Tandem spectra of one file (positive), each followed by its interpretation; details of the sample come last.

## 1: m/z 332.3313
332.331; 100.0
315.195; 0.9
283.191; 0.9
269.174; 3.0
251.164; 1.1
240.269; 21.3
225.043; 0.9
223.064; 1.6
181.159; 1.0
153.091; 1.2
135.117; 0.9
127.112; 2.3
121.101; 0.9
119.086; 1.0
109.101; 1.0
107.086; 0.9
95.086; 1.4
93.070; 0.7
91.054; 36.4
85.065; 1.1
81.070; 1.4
[M]+ of C23H42N: Benzyl-dimethyl-tetradecylammonium, CCCCCCCCCCCCCC[N+](C)(C)Cc1ccccc1, or an isomer much like it. Likely class: Benzene and substituted derivatives. Confidence 0.95. It comes off at 10.2 min.
Candidates for C23H42N [M]+, with the chance of each: Benzyl-dimethyl-tetradecylammonium, CCCCCCCCCCCCCC[N+](C)(C)Cc1ccccc1 95%; none of these 5%

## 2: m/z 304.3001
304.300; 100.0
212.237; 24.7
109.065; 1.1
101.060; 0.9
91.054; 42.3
Main product ions: 212.237 C14H30N+, 91.054 C7H7+. [M]+ of C21H38N: Benzododecinium, CCCCCCCCCCCC[N+](C)(C)Cc1ccccc1, or an isomer much like it. Likely class: Benzene and substituted derivatives. Confidence 0.97. It comes off at 9.9 min.
Candidates for C21H38N [M]+, with the chance of each: Benzododecinium, CCCCCCCCCCCC[N+](C)(C)Cc1ccccc1 97%; none of these 3%

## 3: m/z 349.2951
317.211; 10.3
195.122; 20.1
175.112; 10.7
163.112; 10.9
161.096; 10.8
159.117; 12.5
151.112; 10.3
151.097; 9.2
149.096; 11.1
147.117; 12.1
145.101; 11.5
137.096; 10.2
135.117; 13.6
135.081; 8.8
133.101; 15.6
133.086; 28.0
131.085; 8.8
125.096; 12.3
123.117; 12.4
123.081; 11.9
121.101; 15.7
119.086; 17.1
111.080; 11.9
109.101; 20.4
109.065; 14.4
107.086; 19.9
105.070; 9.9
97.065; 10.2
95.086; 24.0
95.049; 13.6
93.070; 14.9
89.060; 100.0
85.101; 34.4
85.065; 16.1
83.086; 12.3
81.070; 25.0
C19H41O5+; most likely C19H40O5 as [M+H]+. No structure assigned. Likely class: Organooxygen compounds. Confidence 0.97. It comes off at 10.8 min.
Candidates for C19H40O5 [M+H]+, with the chance of each: 2-[2-[2-(2-undecoxyethoxy)ethoxy]ethoxy]ethanol, CCCCCCCCCCCOCCOCCOCCOCCO 11%; none of these 89%

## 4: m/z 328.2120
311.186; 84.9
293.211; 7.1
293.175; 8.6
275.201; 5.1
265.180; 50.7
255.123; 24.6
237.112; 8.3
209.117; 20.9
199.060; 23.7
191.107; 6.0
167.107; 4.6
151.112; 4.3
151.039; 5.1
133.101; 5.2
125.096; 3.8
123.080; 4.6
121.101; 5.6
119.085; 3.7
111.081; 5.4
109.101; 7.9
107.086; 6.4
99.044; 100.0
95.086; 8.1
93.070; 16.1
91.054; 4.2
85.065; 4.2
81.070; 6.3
C17H30NO5+; most likely C17H26O5 as [M+NH4]+. No structure assigned. Confidence 0.95. It comes off at 9.8 min.

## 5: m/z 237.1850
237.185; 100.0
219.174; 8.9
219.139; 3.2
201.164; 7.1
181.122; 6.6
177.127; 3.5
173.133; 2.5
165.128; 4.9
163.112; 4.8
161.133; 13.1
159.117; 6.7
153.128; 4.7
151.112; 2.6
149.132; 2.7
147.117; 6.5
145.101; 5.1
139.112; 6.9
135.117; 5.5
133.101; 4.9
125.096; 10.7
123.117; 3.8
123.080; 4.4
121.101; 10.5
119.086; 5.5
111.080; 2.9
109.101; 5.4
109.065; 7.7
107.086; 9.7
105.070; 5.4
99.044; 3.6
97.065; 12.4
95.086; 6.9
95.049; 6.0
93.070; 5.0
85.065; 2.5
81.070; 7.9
C15H25O2+; most likely C15H24O2 as [M+H]+. No structure assigned. Confidence 0.84. It comes off at 10.3 min.

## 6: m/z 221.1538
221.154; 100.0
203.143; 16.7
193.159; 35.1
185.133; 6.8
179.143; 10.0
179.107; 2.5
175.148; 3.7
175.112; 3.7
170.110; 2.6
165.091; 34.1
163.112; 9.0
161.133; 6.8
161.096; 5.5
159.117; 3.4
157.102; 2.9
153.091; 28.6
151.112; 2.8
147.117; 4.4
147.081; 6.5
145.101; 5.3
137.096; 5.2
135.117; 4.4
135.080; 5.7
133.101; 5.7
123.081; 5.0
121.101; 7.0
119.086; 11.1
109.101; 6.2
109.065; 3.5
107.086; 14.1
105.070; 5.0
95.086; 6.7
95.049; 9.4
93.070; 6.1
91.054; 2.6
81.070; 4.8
C14H21O2+; most likely C14H20O2 as [M+H]+. No structure assigned. Confidence 0.94. It comes off at 10.6 min.

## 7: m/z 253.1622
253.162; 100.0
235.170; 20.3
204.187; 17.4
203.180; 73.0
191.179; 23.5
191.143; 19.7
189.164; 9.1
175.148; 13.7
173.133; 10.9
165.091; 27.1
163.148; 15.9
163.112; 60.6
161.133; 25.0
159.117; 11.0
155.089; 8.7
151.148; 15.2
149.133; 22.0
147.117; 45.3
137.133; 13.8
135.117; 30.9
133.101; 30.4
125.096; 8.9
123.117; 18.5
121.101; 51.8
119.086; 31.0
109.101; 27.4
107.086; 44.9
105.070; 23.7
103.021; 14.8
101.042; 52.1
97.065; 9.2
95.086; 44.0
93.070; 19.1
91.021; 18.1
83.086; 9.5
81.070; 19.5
Tentative composition C15H25OS+. Confidence 0.75. It comes off at 9.8 min.

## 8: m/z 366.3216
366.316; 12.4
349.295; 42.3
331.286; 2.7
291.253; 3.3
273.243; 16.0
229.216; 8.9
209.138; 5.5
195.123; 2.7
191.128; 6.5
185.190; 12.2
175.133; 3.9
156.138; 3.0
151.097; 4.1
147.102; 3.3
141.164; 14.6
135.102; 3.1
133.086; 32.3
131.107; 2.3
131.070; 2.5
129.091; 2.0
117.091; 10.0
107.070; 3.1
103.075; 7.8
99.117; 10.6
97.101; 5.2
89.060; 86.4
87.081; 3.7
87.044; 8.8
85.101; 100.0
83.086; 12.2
Main product ions: 349.295 C19H41O5+, 273.243 C16H33O3+, 141.164 C10H21+, 85.101 C6H13+. C19H44NO5+; most likely C19H40O5 as [M+NH4]+. No structure assigned. Likely class: Organooxygen compounds. Confidence 0.99. It comes off at 10.7 min.

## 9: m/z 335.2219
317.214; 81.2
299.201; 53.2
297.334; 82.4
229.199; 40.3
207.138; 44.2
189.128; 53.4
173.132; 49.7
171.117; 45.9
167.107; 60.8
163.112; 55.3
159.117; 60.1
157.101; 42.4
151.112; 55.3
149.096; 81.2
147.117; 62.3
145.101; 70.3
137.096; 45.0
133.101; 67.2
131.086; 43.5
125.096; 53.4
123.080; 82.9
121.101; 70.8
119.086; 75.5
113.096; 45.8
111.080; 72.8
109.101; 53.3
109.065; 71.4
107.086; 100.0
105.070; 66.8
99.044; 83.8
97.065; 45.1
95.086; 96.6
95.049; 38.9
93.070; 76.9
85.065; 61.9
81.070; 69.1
Main product ions: 107.086 C8H11+, 99.044 C5H7O2+, 95.086 C7H11+. Composition C20H31O4+; not identified further. Confidence 1.00. It comes off at 9.9 min.

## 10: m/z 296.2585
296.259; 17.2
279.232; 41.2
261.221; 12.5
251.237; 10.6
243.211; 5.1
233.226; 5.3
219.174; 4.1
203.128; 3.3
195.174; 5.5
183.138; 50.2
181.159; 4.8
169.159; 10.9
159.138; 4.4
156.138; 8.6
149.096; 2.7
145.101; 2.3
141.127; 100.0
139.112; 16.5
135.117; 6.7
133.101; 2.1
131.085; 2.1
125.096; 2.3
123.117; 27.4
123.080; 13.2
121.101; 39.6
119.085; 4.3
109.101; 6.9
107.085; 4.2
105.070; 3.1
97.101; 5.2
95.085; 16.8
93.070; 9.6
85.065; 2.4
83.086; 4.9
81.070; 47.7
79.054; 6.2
Main product ions: 183.138 C11H19O2+, 141.127 C9H17O+. Composition C18H34NO2+; not identified further. Confidence 1.00. It comes off at 10.3 min.

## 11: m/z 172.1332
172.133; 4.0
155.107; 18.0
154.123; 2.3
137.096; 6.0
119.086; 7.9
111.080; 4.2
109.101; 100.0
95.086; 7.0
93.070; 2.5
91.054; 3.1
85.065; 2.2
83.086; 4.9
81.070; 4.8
Peaks explained: 155.107 C9H15O2+, 119.086 C9H11+, 109.101 C8H13+, 95.086 C7H11+. C9H18NO2+; most likely C9H14O2 as [M+NH4]+. No structure assigned. Confidence 0.83. It comes off at 10.4 min.

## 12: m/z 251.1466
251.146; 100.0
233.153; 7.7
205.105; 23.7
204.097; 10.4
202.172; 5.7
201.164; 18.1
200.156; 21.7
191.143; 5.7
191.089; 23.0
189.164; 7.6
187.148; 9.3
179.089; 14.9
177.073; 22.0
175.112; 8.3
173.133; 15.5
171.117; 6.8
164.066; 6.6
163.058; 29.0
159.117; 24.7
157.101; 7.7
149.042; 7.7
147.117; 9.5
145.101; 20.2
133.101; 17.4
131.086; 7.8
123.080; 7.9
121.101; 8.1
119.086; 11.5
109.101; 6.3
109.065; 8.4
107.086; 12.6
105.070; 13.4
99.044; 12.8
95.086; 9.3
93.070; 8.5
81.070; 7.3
Peaks explained: 205.105 C13H17S+, 191.089 C12H15S+, 163.058 C10H11S+, 159.117 C12H15+. Tentative composition C15H23OS+. Confidence 0.76. It comes off at 9.8 min.

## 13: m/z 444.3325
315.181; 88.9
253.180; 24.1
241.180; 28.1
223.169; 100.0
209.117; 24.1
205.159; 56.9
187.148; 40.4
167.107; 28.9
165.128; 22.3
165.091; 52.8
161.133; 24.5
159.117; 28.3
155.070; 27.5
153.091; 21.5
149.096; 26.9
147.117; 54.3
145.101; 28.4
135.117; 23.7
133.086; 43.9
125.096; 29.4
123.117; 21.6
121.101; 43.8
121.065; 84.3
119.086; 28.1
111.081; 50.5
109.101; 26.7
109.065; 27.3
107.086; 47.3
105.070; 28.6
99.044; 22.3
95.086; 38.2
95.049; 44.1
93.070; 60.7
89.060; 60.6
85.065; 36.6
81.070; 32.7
Fragments: 315.181 C16H27O6+, 223.169 C14H23O2+, 121.065 C8H9O+. Tentative composition C24H46NO6+. Confidence 0.81. It comes off at 10.6 min.
Candidates for C24H42O6 [M+NH4]+, with the chance of each: CCCCCCCC1(CCC2C(O)CC(O)C2CC=CCCCC(=O)O)OCCO1 (in silico) 11%; none of these 89%

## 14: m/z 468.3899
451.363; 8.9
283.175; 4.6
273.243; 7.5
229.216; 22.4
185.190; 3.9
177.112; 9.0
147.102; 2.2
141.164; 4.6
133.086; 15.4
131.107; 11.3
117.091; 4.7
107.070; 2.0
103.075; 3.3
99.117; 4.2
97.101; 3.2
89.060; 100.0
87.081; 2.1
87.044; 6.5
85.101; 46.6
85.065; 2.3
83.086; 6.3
Fragment formulas: 451.363 C24H51O7+, 229.216 C14H29O2+, 131.107 C7H15O2+, 85.101 C6H13+. C24H54NO7+; most likely C24H50O7 as [M+NH4]+. No structure assigned. Likely class: Organooxygen compounds. Confidence 0.99. It comes off at 10.8 min.

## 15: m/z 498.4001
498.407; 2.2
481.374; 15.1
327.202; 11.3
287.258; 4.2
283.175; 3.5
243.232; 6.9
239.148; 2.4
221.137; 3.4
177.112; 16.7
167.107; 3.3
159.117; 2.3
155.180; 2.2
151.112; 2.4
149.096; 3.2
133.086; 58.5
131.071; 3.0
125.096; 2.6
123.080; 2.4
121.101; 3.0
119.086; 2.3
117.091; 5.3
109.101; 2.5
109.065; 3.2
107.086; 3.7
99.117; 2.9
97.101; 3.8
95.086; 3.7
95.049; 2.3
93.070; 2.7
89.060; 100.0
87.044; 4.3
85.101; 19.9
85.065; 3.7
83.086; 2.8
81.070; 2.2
C25H56NO8+; most likely C25H52O8 as [M+NH4]+. No structure assigned. Likely class: Organooxygen compounds. Confidence 0.96. It comes off at 10.7 min.
Candidates for C25H52O8 [M+NH4]+, with the chance of each: CCCCCCCCCCCOCCOCCOCCOCCOCCOCCOCCO 53%; none of these 47%

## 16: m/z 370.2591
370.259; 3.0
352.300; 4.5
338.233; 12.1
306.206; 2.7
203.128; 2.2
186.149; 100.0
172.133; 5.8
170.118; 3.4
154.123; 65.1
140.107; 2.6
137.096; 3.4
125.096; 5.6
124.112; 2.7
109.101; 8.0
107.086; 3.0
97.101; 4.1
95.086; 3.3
Main product ions: 338.233 C19H32NO4+, 186.149 C10H20NO2+, 154.123 C9H16NO+, 109.101 C8H13+. C20H36NO5+; most likely C20H35NO5 as [M+H]+. No structure assigned. Confidence 0.93. It comes off at 9.9 min.

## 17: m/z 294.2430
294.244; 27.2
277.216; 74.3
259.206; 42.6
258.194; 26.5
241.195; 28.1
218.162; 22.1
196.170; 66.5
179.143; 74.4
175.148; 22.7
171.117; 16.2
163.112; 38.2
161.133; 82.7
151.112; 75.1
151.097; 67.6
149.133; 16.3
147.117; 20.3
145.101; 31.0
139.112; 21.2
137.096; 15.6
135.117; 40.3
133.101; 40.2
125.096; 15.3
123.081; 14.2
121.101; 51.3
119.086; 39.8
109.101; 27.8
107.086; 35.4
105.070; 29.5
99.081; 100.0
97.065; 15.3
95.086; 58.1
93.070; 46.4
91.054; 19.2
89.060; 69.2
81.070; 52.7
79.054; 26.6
Composition C18H32NO2+; not identified further. Confidence 0.91. It comes off at 10.1 min.

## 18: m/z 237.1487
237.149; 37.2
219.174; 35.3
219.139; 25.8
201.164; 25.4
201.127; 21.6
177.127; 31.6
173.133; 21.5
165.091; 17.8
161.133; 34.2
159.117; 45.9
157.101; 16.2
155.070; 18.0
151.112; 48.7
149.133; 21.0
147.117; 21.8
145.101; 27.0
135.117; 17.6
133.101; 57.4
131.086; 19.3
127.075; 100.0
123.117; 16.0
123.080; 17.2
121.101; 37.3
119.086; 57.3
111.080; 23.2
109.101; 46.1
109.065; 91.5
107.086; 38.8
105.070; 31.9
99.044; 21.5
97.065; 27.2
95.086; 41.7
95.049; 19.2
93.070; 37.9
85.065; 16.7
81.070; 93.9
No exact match. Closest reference: Walleminone, C=C1CC(O)C(O)C(C)C(=O)CC2C1CC2(C)C ([M+H]+ 253.1798), shifted by -16.0313 (-CH4). Formula C14H20O3, [M+H]+. Treat the relationship as a lead only. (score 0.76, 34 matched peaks). It comes off at 9.9 min.

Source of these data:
Source given for the study: environmental samples
MS platform: Q Exactive
Study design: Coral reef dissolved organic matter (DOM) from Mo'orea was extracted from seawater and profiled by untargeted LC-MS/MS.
Method: Q Exactive LC-MS/MS, PPL extract
Setting: coral reef, Mo'orea
Material: seawater DOM (PPL extract)
Study: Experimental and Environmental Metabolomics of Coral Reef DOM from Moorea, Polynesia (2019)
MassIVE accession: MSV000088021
